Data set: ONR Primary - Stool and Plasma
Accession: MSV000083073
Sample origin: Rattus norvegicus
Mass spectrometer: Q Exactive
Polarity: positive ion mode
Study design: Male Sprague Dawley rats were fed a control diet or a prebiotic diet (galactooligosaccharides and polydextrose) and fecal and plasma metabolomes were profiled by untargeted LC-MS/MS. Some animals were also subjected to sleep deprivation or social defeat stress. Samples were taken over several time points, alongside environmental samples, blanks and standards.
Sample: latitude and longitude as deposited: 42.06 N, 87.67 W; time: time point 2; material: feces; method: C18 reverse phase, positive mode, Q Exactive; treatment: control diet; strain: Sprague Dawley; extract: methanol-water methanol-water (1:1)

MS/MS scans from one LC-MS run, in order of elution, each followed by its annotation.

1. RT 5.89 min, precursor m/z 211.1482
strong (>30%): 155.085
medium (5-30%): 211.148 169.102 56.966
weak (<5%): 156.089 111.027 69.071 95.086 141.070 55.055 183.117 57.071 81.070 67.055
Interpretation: Composition C16H19+; not identified further.
Fragment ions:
- 211.148: precursor
- 169.102: C13H13+ (C3H6 lost)
- 155.085: C12H11+ (C4H8 lost)
- 95.086: C7H11+
- 69.071: C5H9+

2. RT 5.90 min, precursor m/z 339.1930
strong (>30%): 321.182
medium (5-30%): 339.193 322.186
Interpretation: C20H28NaO3+; most likely C20H28O3 as [M+Na]+. No structure assigned.
Fragment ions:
- 339.193: precursor
- 321.182: C20H26NaO2+ (H2O lost)
Structure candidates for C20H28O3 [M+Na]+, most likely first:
- CC(C)(O)c1ccc2c(c1)CCC1C(C)(C(=O)O)CCCC21C 23%
- CC(C)c1ccc2c(c1)C(O)CC1C(C)(C(=O)O)CCCC21C 10%
- something else 67%

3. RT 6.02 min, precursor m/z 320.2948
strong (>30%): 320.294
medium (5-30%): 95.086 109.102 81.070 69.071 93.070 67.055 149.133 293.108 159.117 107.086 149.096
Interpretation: Composition C21H38NO+; not identified further.
Fragment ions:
- 320.294: precursor
- 159.117: C12H15+
- 149.133: C11H17+
- 149.096: C10H13O+
- 109.102: C8H13+
- 107.086: C8H11+
- 95.086: C7H11+
- 93.070: C7H9+
- 81.070: C6H9+
- 69.071: C5H9+
- 67.055: C5H7+

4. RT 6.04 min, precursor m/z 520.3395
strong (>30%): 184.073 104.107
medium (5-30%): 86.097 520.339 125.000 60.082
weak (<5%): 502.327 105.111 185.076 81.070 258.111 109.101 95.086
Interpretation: LPC 18:2, C26H50NO7P, [M+H]+; lysophosphatidylcholine by its class-specific fragments.
Fragment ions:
- 520.339: precursor
- 184.073: C5H15NO4P+
- 125.000: C2H6O4P+
- 104.107: C5H14NO+
- 86.097: C5H12N+
- 60.082: C3H10N+

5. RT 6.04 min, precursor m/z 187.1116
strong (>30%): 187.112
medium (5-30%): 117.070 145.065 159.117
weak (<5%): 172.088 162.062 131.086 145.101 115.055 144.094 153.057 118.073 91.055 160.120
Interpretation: Composition C13H15O+; not identified further.
Fragment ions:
- 187.112: precursor
- 172.088: C12H12O+•
- 159.117: C12H15+ (CO lost)
- 145.101: C11H13+ (C2H2O lost)
- 145.065: C10H9O+ (C3H6 lost)
- 131.086: C10H11+ (C3H4O lost)
- 117.070: C9H9+ (C4H6O lost)
- 115.055: C9H7+ (C4H8O lost)

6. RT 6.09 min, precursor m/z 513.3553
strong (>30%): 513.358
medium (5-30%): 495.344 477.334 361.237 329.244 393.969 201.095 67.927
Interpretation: C30H50NaO5+; most likely C30H50O5 as [M+Na]+. No structure assigned.
Fragment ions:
- 513.358: precursor
- 495.344: C30H48NaO4+ (H2O lost)
- 361.237: C22H33O4+
Structure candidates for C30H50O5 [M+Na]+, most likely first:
- Cycloastragenol, CC(C)(O)C1CCC(C)(C2C(O)CC3(C)C4CC(O)C5C(C)(C)C(O)CCC56CC46CCC23C)O1 47%
- something else 53%

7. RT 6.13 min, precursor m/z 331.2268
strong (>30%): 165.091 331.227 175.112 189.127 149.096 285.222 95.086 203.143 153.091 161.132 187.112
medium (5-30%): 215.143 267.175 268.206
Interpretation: Composition C21H31O3+; not identified further.
Fragment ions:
- 331.227: precursor
- 285.222: C20H29O+ (CH2O2 lost)
- 267.175: C19H23O+ (C2H8O2 lost)
- 215.143: C15H19O+
- 203.143: C14H19O+
- 189.127: C13H17O+
- 187.112: C13H15O+
- 175.112: C12H15O+
- 165.091: C10H13O2+
- 161.132: C12H17+
- 153.091: C9H13O2+
- 149.096: C10H13O+
- 95.086: C7H11+

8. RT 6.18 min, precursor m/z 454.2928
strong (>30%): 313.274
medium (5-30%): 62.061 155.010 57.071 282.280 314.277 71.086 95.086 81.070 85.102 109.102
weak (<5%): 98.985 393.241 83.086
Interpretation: lysophosphatidylethanolamine; LPE 16:0; C21H44NO7P; [M+H]+. Branching and the place of the chain on the backbone are not determined.
Fragment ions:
- 313.274: C19H37O3+
- 282.280: C18H36NO+
- 155.010: C3H8O5P+
- 109.102: C8H13+
- 98.985: H4O4P+
- 95.086: C7H11+
- 85.102: C6H13+
- 81.070: C6H9+
- 71.086: C5H11+
- 62.061: C2H8NO+
- 57.071: C4H9+

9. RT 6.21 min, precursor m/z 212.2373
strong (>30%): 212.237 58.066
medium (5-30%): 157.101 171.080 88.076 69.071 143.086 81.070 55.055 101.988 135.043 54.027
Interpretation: Composition C14H30N+; not identified further.
Fragment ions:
- 212.237: precursor
- 81.070: C6H9+
- 69.071: C5H9+
- 58.066: C3H8N+
- 55.055: C4H7+

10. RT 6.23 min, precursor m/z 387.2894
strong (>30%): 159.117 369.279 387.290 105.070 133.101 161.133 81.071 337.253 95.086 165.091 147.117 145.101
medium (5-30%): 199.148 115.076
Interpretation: Composition C25H39O3+; not identified further. Class: Steroids and steroid derivatives.
Fragment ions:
- 387.290: precursor
- 369.279: C25H37O2+ (H2O lost)
- 337.253: C24H33O+ (CH6O2 lost)
- 199.148: C15H19+
- 165.091: C10H13O2+
- 161.133: C12H17+
- 159.117: C12H15+
- 147.117: C11H15+
- 145.101: C11H13+
- 133.101: C10H13+
- 115.076: C6H11O2+
- 105.070: C8H9+
- 95.086: C7H11+
- 81.071: C6H9+

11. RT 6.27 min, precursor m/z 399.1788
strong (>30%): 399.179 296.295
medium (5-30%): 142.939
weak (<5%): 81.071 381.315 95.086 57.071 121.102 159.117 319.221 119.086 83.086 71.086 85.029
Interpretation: No annotation.

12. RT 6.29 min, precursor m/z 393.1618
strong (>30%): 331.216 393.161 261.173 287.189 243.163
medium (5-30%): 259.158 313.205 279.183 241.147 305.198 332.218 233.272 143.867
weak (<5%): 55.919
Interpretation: Unknown.

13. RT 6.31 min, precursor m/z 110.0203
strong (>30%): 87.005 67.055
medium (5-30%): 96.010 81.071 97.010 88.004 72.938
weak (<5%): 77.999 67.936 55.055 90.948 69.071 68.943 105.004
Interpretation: Unknown.

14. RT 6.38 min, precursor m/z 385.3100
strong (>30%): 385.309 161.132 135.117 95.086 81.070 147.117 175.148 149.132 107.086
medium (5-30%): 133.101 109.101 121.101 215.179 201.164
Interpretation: Composition C26H41O2+; not identified further. Class: Steroids and steroid derivatives.
Fragment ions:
- 385.309: precursor
- 215.179: C16H23+
- 201.164: C15H21+
- 175.148: C13H19+
- 161.132: C12H17+
- 149.132: C11H17+
- 147.117: C11H15+
- 135.117: C10H15+
- 133.101: C10H13+
- 121.101: C9H13+
- 109.101: C8H13+
- 107.086: C8H11+
- 95.086: C7H11+
- 81.070: C6H9+

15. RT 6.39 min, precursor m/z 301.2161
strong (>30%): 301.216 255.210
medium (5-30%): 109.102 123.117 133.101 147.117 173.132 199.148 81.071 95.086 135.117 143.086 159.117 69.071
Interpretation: Composition C20H29O2+; not identified further.
Fragment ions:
- 301.216: precursor
- 255.210: C19H27+ (CH2O2 lost)
- 199.148: C15H19+
- 173.132: C13H17+
- 159.117: C12H15+
- 147.117: C11H15+
- 143.086: C11H11+
- 135.117: C10H15+
- 133.101: C10H13+
- 123.117: C9H15+
- 109.102: C8H13+
- 95.086: C7H11+
- 81.071: C6H9+
- 69.071: C5H9+

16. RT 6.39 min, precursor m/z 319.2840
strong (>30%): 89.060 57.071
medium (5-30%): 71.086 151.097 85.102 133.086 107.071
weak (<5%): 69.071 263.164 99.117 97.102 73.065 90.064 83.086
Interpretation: Putatively Triethylene Glycol Monododecyl Ether (C18H38O4, [M+H]+): CCCCCCCCCCCCOCCOCCOCCO Branching and double-bond position are not determined by this spectrum.
Fragment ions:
- 151.097: C6H15O4+
- 107.071: C4H11O3+
- 99.117: C7H15+
- 97.102: C7H13+
- 85.102: C6H13+
- 73.065: C4H9O+
- 71.086: C5H11+
- 57.071: C4H9+

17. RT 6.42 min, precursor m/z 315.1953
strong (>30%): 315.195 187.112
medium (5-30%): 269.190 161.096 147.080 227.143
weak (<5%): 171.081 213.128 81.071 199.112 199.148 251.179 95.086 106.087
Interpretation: Level 3: C20H26O3 | [M+H]+ | 1,4a-dimethyl-9-oxo-7-propan-2-yl-3,4,10,10a-tetrahydro-2H-phenanthrene-1-carboxylic acid or isomer | CC(C)c1ccc2c(c1)C(=O)CC1C(C)(C(=O)O)CCCC21C.
Fragment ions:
- 315.195: precursor
- 269.190: C19H25O+ (CH2O2 lost)
- 227.143: C16H19O+ (C4H8O2 lost)
- 213.128: C15H17O+
- 199.112: C14H15O+
- 187.112: C13H15O+
- 171.081: C12H11O+
- 147.080: C10H11O+

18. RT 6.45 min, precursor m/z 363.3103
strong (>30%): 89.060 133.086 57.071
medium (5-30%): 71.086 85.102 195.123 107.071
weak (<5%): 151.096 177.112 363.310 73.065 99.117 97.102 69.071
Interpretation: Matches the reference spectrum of 3,6,9,12-Tetraoxatetracosan-1-ol. Formula C20H42O5, ion [M+H]+, structure C(CCCCCCCCCCC)OCCOCCOCCOCCO. The spectrum does not place double bonds or branches.
Fragment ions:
- 363.310: precursor
- 195.123: C8H19O5+
- 151.096: C6H15O4+
- 107.071: C4H11O3+
- 99.117: C7H15+
- 97.102: C7H13+
- 85.102: C6H13+
- 73.065: C4H9O+
- 71.086: C5H11+
- 69.071: C5H9+
- 57.071: C4H9+

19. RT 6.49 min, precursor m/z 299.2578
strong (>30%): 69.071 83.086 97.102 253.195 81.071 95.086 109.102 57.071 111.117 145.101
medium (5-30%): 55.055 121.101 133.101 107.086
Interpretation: Composition C18H35O3+; not identified further.
Fragment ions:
- 145.101: C11H13+
- 133.101: C10H13+
- 121.101: C9H13+
- 111.117: C8H15+
- 109.102: C8H13+
- 107.086: C8H11+
- 97.102: C7H13+
- 95.086: C7H11+
- 83.086: C6H11+
- 81.071: C6H9+
- 69.071: C5H9+
- 57.071: C4H9+
- 55.055: C4H7+

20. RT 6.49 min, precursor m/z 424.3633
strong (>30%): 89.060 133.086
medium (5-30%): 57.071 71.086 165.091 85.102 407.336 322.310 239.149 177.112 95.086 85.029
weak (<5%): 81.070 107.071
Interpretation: [M+NH4]+ of C22H46O6: Laureth-5, CCCCCCCCCCCCOCCOCCOCCOCCOCCO, or an isomer much like it. Class: Organooxygen compounds.
Fragment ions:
- 322.310: C21H40NO+
- 239.149: C10H23O6+
- 165.091: C10H13O2+
- 107.071: C4H11O3+
- 95.086: C7H11+
- 85.102: C6H13+
- 85.029: C4H5O2+
- 81.070: C6H9+
- 71.086: C5H11+
- 57.071: C4H9+
Structure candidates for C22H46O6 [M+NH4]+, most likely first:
- Laureth-5, CCCCCCCCCCCCOCCOCCOCCOCCOCCO 34%
- CCCCCC(C)CCCCCOCCOCCOCCOCCOCCO 7%
- CCCCCCCCC(C)CCOCCOCCOCCOCCOCCO 6%
- CCCCCCC(C)CCCCOCCOCCOCCOCCOCCO 3%
- something else 50%
